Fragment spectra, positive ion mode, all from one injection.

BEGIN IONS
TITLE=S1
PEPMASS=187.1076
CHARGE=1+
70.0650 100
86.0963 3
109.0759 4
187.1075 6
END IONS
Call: The ion is C8H15N2O3+. Possibly formed in the source. RT 419 s. Energy setting: 50.
Peaks:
- m/z 187.1075 C8H15N2O3+ precursor
- m/z 70.0650 C4H8N+

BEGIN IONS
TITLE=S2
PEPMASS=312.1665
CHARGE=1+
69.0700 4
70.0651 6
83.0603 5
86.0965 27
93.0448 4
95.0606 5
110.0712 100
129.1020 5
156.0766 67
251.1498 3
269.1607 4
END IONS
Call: C13H22N5O4+; most likely C13H21N5O4 as [M+H]+. No structure assigned. RT 415 s. Energy setting: 50.
Candidates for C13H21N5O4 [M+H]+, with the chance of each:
- CC(C)CC(NC(N)=O)C(=O)NC(Cc1cnc[nH]1)C(=O)O (in silico), p=0.09
- CCC(C)C(NC(N)=O)C(=O)NC(Cc1cnc[nH]1)C(=O)O (in silico), p=0.05
- other, p=0.86
Peaks:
- m/z 156.0766 C6H10N3O2+
- m/z 129.1020 C6H13N2O+
- m/z 110.0712 C5H8N3+
- m/z 95.0606 C5H7N2+
- m/z 86.0965 C5H12N+
- m/z 83.0603 C4H7N2+
- m/z 70.0651 C4H8N+

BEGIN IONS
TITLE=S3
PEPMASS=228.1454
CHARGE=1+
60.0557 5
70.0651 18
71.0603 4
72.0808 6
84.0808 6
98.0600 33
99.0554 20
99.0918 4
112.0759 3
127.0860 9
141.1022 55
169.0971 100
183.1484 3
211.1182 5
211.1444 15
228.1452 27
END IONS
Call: C9H18N5O2+; most likely C9H17N5O2 as [M+H]+. No structure assigned. Likely class: Carboxylic acids and derivatives. RT 416 s. Energy setting: 50.
Candidates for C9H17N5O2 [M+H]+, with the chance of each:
- CC1NC(=O)C(CCCNC(=N)N)NC1=O (in silico), p=0.15
- other, p=0.85
Peaks:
- m/z 228.1452 C9H18N5O2+ precursor
- m/z 211.1182 C9H15N4O2+
- m/z 169.0971 C8H13N2O2+
- m/z 141.1022 C7H13N2O+
- m/z 127.0860 C6H11N2O+
- m/z 99.0918 C5H11N2+
- m/z 99.0554 C4H7N2O+
- m/z 98.0600 C5H8NO+
- m/z 84.0808 C5H10N+
- m/z 72.0808 C4H10N+
- m/z 71.0603 C3H7N2+
- m/z 70.0651 C4H8N+

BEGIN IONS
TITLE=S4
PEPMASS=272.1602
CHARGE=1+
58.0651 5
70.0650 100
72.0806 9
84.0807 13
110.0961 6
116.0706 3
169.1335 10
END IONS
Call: C12H22N3O4+; most likely C12H21N3O4 as [M+H]+. No structure assigned. RT 415 s. Energy setting: 50.
Candidates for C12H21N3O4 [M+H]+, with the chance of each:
- Pro-Val-Gly, CC(C)C(NC(=O)C1CCCN1)C(=O)NCC(=O)O, p=0.30
- Pro-Gly-Val, CC(C)C(NC(=O)CNC(=O)C1CCCN1)C(=O)O, p=0.04
- other, p=0.66
Peaks:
- m/z 169.1335 C9H17N2O+
- m/z 110.0961 C7H12N+
- m/z 84.0807 C5H10N+
- m/z 72.0806 C4H10N+
- m/z 70.0650 C4H8N+
- m/z 58.0651 C3H8N+

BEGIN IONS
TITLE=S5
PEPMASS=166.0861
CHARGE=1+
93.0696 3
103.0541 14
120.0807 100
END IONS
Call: [M+H]+ of Phenylalanine (C9H11NO2); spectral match. NC(Cc1ccccc1)C(=O)O. (Organic acids and derivatives / Carboxylic acids and derivatives). RT 418 s. Energy setting: 50.
Peaks:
- m/z 120.0807 C8H10N+
- m/z 103.0541 C8H7+
- m/z 93.0696 C7H9+

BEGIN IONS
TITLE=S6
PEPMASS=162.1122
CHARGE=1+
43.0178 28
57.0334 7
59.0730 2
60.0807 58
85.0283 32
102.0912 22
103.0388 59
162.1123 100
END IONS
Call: The ion is C7H16NO3+. Likely class: Organonitrogen compounds. RT 418 s. Energy setting: 50.
Peaks:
- m/z 162.1123 C7H16NO3+ precursor
- m/z 103.0388 C4H7O3+
- m/z 102.0912 C5H12NO+
- m/z 85.0283 C4H5O2+
- m/z 60.0807 C3H10N+
- m/z 57.0334 C3H5O+
- m/z 43.0178 C2H3O+

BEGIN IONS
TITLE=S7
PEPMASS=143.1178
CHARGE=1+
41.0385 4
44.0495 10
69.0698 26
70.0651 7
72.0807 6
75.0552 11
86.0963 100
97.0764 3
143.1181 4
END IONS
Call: The ion is C7H15N2O+. RT 419 s. Energy setting: 50.
Peaks:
- m/z 143.1181 C7H15N2O+ precursor
- m/z 86.0963 C5H12N+
- m/z 75.0552 C2H7N2O+
- m/z 72.0807 C4H10N+
- m/z 70.0651 C4H8N+
- m/z 69.0698 C5H9+
- m/z 44.0495 C2H6N+

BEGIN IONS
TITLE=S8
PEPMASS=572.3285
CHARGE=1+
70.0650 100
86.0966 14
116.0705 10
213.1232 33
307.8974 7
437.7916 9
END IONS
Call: Level 4: C26H45N5O9 | [M+H]+. RT 416 s. Energy setting: 50.
Peaks:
- m/z 213.1232 C10H17N2O3+
- m/z 116.0705 C5H10NO2+
- m/z 86.0966 C5H12N+
- m/z 70.0650 C4H8N+

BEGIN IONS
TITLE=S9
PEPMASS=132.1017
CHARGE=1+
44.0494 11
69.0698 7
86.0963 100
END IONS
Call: [M+H]+ of C6H13NO2. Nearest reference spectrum Leucine, C(C(C)C)C(N)C(=O)O; the fit is partial, so an isomer is as likely. The spectrum does not separate it from Norleucine (CCCCC(N)C(=O)O). RT 417 s. Energy setting: 50.
Peaks:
- m/z 86.0963 C5H12N+
- m/z 69.0698 C5H9+
- m/z 44.0494 C2H6N+

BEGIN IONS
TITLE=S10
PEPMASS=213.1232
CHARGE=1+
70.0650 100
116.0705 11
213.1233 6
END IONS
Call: C10H17N2O3+; most likely C10H16N2O3 as [M+H]+. No structure assigned. Likely class: Carboxylic acids and derivatives. RT 417 s. Energy setting: 50.
Candidates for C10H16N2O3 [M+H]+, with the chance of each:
- Pro-Pro, O=C(O)C1CCCN1C(=O)C1CCCN1, p=0.56
- other, p=0.44
Peaks:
- m/z 213.1233 C10H17N2O3+ precursor
- m/z 116.0705 C5H10NO2+
- m/z 70.0650 C4H8N+

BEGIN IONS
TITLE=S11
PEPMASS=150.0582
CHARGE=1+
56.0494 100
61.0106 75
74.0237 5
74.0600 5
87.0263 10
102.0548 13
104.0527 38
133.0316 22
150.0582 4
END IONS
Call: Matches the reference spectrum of Methionine. Formula C5H11NO2S, ion [M+H]+, structure O=C(O)C(N)CCSC. Class: Carboxylic acids and derivatives. RT 415 s. Energy setting: 50.
Peaks:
- m/z 150.0582 C5H12NO2S+ precursor
- m/z 133.0316 C5H9O2S+
- m/z 104.0527 C4H10NS+
- m/z 102.0548 C4H8NO2+
- m/z 87.0263 C4H7S+
- m/z 74.0600 C3H8NO+
- m/z 74.0237 C2H4NO2+
- m/z 61.0106 C2H5S+
- m/z 56.0494 C3H6N+

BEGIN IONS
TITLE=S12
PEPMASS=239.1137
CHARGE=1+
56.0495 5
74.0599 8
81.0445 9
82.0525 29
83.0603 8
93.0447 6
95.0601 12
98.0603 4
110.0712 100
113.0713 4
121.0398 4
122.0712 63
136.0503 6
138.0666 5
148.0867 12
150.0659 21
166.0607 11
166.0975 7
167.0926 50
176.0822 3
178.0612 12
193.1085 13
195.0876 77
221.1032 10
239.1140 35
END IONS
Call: The ion is C10H15N4O3+. Likely class: Carboxylic acids and derivatives. Possibly formed in the source. RT 418 s. Energy setting: 50.
Peaks:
- m/z 239.1140 C10H15N4O3+ precursor
- m/z 221.1032 C10H13N4O2+
- m/z 195.0876 C8H11N4O2+
- m/z 193.1085 C9H13N4O+
- m/z 178.0612 C8H8N3O2+
- m/z 167.0926 C7H11N4O+
- m/z 166.0975 C8H12N3O+
- m/z 166.0607 C7H8N3O2+
- m/z 150.0659 C7H8N3O+
- m/z 148.0867 C8H10N3+
- m/z 138.0666 C6H8N3O+
- m/z 136.0503 C6H6N3O+
- m/z 122.0712 C6H8N3+
- m/z 121.0398 C6H5N2O+
- m/z 110.0712 C5H8N3+
- m/z 98.0603 C5H8NO+
- m/z 95.0601 C5H7N2+
- m/z 93.0447 C5H5N2+
- m/z 83.0603 C4H7N2+
- m/z 81.0445 C4H5N2+
- m/z 74.0599 C3H8NO+
- m/z 56.0495 C3H6N+

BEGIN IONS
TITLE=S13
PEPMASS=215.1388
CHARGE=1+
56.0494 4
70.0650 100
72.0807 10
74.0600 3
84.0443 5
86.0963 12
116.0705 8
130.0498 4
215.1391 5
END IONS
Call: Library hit: H-Pro-Val-OH; C10H18N2O3; [M+H]+; CC(C)C(NC(=O)C1CCCN1)C(=O)O. RT 417 s. Energy setting: 50.
Peaks:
- m/z 215.1391 C10H19N2O3+ precursor
- m/z 116.0705 C5H10NO2+ (piece *NC(C(=O)O)C(C)C)
- m/z 86.0963 C5H12N+
- m/z 84.0443 C4H6NO+
- m/z 74.0600 C3H8NO+
- m/z 72.0807 C4H10N+ valine immonium
- m/z 70.0650 C4H8N+ pyrrolinium (proline/pyrrolidine immonium)

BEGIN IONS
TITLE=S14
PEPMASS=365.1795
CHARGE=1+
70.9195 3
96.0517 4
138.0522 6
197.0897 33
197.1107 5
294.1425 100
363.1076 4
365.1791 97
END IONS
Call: C15H26N4NaO5+; most likely C15H26N4O5 as [M+Na]+. No structure assigned. RT 415 s. Energy setting: 50.
Candidates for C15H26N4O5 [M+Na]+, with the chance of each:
- CC(NC(=O)C1CCCN1C(=O)CNC(=O)C(N)C(C)C)C(=O)O (in silico), p=0.22
- other, p=0.78
Peaks:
- m/z 365.1791 C15H26N4NaO5+ precursor
- m/z 294.1425 C12H21N3NaO4+
- m/z 197.0897 C7H14N2NaO3+
- m/z 138.0522 C5H9NNaO2+

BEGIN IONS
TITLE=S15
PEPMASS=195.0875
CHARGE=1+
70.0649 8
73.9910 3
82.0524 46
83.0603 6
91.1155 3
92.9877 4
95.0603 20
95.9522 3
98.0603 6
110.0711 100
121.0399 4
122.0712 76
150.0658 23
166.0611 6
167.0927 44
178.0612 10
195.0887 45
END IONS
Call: The ion is C8H11N4O2+. Likely class: Carboxylic acids and derivatives. Possibly formed in the source. RT 417 s. Energy setting: 50.
Peaks:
- m/z 195.0887 C8H11N4O2+ precursor
- m/z 178.0612 C8H8N3O2+
- m/z 167.0927 C7H11N4O+
- m/z 166.0611 C7H8N3O2+
- m/z 150.0658 C7H8N3O+
- m/z 122.0712 C6H8N3+
- m/z 110.0711 C5H8N3+
- m/z 98.0603 C5H8NO+
- m/z 95.0603 C5H7N2+
- m/z 83.0603 C4H7N2+
- m/z 70.0649 C4H8N+

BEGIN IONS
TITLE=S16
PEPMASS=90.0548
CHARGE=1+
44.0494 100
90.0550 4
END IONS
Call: The ion is C3H8NO2+. RT 419 s. Energy setting: 50.
Candidates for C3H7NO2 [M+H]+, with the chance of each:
- Alanine, CC(N)C(=O)O, p=0.05
- Sarcosine, CNCC(=O)O, p=0.04
- beta-Alanine, NCCC(=O)O, p=0.04
- other, p=0.87
Peaks:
- m/z 90.0550 C3H8NO2+ precursor
- m/z 44.0494 C2H6N+

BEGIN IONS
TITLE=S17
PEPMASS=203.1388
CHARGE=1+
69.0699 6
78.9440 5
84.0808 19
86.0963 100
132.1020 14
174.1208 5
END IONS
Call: The ion is C9H19N2O3+. Likely class: Carboxylic acids and derivatives. RT 417 s. Energy setting: 50.
Peaks:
- m/z 132.1020 C6H14NO2+
- m/z 86.0963 C5H12N+
- m/z 84.0808 C5H10N+
- m/z 69.0699 C5H9+

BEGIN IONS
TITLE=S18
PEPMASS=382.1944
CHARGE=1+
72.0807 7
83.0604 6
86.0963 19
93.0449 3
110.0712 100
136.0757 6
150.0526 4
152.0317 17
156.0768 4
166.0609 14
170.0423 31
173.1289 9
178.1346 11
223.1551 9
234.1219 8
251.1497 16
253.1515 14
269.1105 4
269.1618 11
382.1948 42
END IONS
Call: C16H29N3NaO6+; most likely C16H29N3O6 as [M+Na]+. No structure assigned. RT 417 s. Energy setting: 50.
Candidates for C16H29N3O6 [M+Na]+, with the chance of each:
- Ile-Val-Glu, CCC(C)C(N)C(=O)NC(C(=O)NC(CCC(=O)O)C(=O)O)C(C)C, p=0.14
- Leu-Val-Glu, CC(C)CC(N)C(=O)NC(C(=O)NC(CCC(=O)O)C(=O)O)C(C)C, p=0.09
- other, p=0.77
Peaks:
- m/z 382.1948 C16H29N3NaO6+ precursor
- m/z 253.1515 C11H22N2NaO3+
- m/z 251.1497 C11H23O6+
- m/z 234.1219 C10H17N3NaO2+
- m/z 178.1346 C10H16N3+
- m/z 173.1289 C8H17N2O2+
- m/z 170.0423 C5H9NNaO4+
- m/z 166.0609 C7H8N3O2+
- m/z 156.0768 C6H10N3O2+
- m/z 152.0317 C5H7NNaO3+
- m/z 136.0757 C8H10NO+
- m/z 110.0712 C5H8N3+
- m/z 86.0963 C5H12N+
- m/z 83.0604 C4H7N2+
- m/z 72.0807 C4H10N+

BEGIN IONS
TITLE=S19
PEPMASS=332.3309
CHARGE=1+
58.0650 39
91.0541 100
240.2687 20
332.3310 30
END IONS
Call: Benzyl-dimethyl-tetradecylammonium, CCCCCCCCCCCCCC[N+](C)(C)Cc1ccccc1 or a close isomer (C23H42N, [M]+). Likely class: Benzene and substituted derivatives. RT 419 s. Energy setting: 50.
Candidates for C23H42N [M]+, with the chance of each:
- Benzyl-dimethyl-tetradecylammonium, CCCCCCCCCCCCCC[N+](C)(C)Cc1ccccc1, p=0.96
- other, p=0.04
Peaks:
- m/z 332.3310 C23H42N+ precursor
- m/z 240.2687 C16H34N+
- m/z 91.0541 C7H7+
- m/z 58.0650 C3H8N+

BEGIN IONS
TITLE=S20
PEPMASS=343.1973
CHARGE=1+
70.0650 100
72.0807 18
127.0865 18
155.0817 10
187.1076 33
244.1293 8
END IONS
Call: C15H27N4O5+; most likely C15H26N4O5 as [M+H]+. No structure assigned. Likely class: Polypeptides. RT 417 s. Energy setting: 50.
Candidates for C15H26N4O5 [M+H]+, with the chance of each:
- CC(NC(=O)C1CCCN1C(=O)CNC(=O)C(N)C(C)C)C(=O)O (in silico), p=0.23
- other, p=0.77
Peaks:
- m/z 244.1293 C10H18N3O4+
- m/z 187.1076 C8H15N2O3+
- m/z 155.0817 C7H11N2O2+
- m/z 127.0865 C6H11N2O+
- m/z 72.0807 C4H10N+
- m/z 70.0650 C4H8N+

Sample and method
Organism or sample type: Escherichia coli
MS platform: Thermo Orbitrap Exploris 240
This injection: time: 0 h; strain: clinical isolate; material: culture supernatant; dose: 4x MIC
Study: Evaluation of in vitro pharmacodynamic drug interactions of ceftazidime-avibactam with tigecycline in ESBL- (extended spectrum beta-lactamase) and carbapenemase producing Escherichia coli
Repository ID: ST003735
